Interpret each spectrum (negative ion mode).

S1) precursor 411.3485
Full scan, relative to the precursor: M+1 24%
Masse 57.0348 Int. 1
Masse 59.0141 Int. 2 C2H3O2-
Masse 73.0288 Int. 1
Masse 87.0085 Int. 1 C3H3O3-
Masse 111.0455 Int. 1
Masse 148.0443 Int. 1
Masse 155.0353 Int. 1
Masse 255.2332 Int. 22 C16H31O2-
Masse 256.2370 Int. 2
Masse 300.9615 Int. 1
Masse 349.3487 Int. 6 C24H45O- (CH2O3 lost)
Masse 350.3543 Int. 1
Masse 393.3386 Int. 23 C25H45O3- (H2O lost)
Masse 394.3411 Int. 2
Masse 411.3493 Int. 100 C25H47O4- precursor
ID: Composition C25H47O4-; not identified further. Retention 391 s. Collision energy 28.

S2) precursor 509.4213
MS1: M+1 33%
Masse 57.0347 Int. 3 C3H5O-
Masse 59.0141 Int. 5 C2H3O2-
Masse 71.0130 Int. 1 C3H3O2-
Masse 73.0289 Int. 2 C3H5O2-
Masse 85.0294 Int. 1 C4H5O2-
Masse 87.0090 Int. 4 C3H3O3-
Masse 96.9605 Int. 1
Masse 97.0659 Int. 1 C6H9O-
Masse 99.0452 Int. 1 C5H7O2-
Masse 113.0609 Int. 1 C6H9O2-
Masse 212.9642 Int. 2
Masse 255.2338 Int. 1 C16H31O2-
Masse 283.2629 Int. 1
Masse 284.2687 Int. 1
Masse 300.9710 Int. 1
Masse 393.2976 Int. 1
Masse 419.4261 Int. 1 C29H55O- (C2H2O4 lost)
Masse 421.4094 Int. 1
Masse 423.3855 Int. 3 C27H51O3- (C4H6O2 lost)
Masse 435.3837 Int. 2 C28H51O3- (C3H6O2 lost)
Masse 447.4217 Int. 10 C30H55O2- (CH2O3 lost)
Masse 448.4289 Int. 1
Masse 449.3601 Int. 1
Masse 451.3809 Int. 6 C28H51O4- (C3H6O lost)
Masse 463.4169 Int. 5 C30H55O3- (CH2O2 lost)
Masse 465.4324 Int. 4 C30H57O3- (CO2 lost)
Masse 466.4339 Int. 1
Masse 473.4021 Int. 2 C31H53O3- (2 H2O lost)
Masse 479.4136 Int. 1
Masse 481.4254 Int. 1 C30H57O4- (CO lost)
Masse 491.4118 Int. 11 C31H55O4- (H2O lost)
Masse 492.4160 Int. 1
Masse 509.4216 Int. 100 C31H57O5- precursor
ID: Composition C31H57O5-; not identified further. Retention 392 s. Collision energy 28.

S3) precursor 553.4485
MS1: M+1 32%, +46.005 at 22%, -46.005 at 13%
Masse 57.0348 Int. 18 C3H5O-
Masse 59.0141 Int. 20 C2H3O2-
Masse 71.0129 Int. 2
Masse 73.0289 Int. 11 C3H5O2-
Masse 75.0080 Int. 2 C2H3O3-
Masse 83.0497 Int. 2 C5H7O-
Masse 85.0294 Int. 2 C4H5O2-
Masse 87.0089 Int. 9 C3H3O3-
Masse 89.0242 Int. 4 C3H5O3-
Masse 95.0501 Int. 3 C6H7O-
Masse 97.0659 Int. 4 C6H9O-
Masse 99.0455 Int. 28 C5H7O2-
Masse 111.0454 Int. 2 C6H7O2-
Masse 113.0609 Int. 5 C6H9O2-
Masse 129.0558 Int. 3 C6H9O3-
Masse 213.7630 Int. 4
Masse 213.7873 Int. 3
Masse 255.2315 Int. 3
Masse 300.9490 Int. 2
Masse 339.2894 Int. 2
Masse 381.3392 Int. 14 C24H45O3-
Masse 395.3543 Int. 17 C25H47O3-
Masse 411.3482 Int. 2 C25H47O4-
Masse 421.3683 Int. 2 C27H49O3-
Masse 423.3838 Int. 7 C27H51O3-
Masse 435.3853 Int. 2 C28H51O3-
Masse 437.3581 Int. 3
Masse 439.3796 Int. 2 C27H51O4-
Masse 453.3945 Int. 2 C28H53O4-
Masse 479.4071 Int. 3
Masse 491.4449 Int. 5
Masse 493.4252 Int. 7 C31H57O4- (C2H4O2 lost)
Masse 495.4063 Int. 4 C30H55O5- (C3H6O lost)
Masse 519.4394 Int. 4
Masse 535.4387 Int. 12 C33H59O5- (H2O lost)
Masse 553.4489 Int. 100 C33H61O6- precursor
ID: Best ion formula, uncertain: C33H61O6-. Retention 393 s. Collision energy 28.

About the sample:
Organism or sample type: Mus musculus
Instrument: Thermo Q Exactive HF hybrid Orbitrap
Sample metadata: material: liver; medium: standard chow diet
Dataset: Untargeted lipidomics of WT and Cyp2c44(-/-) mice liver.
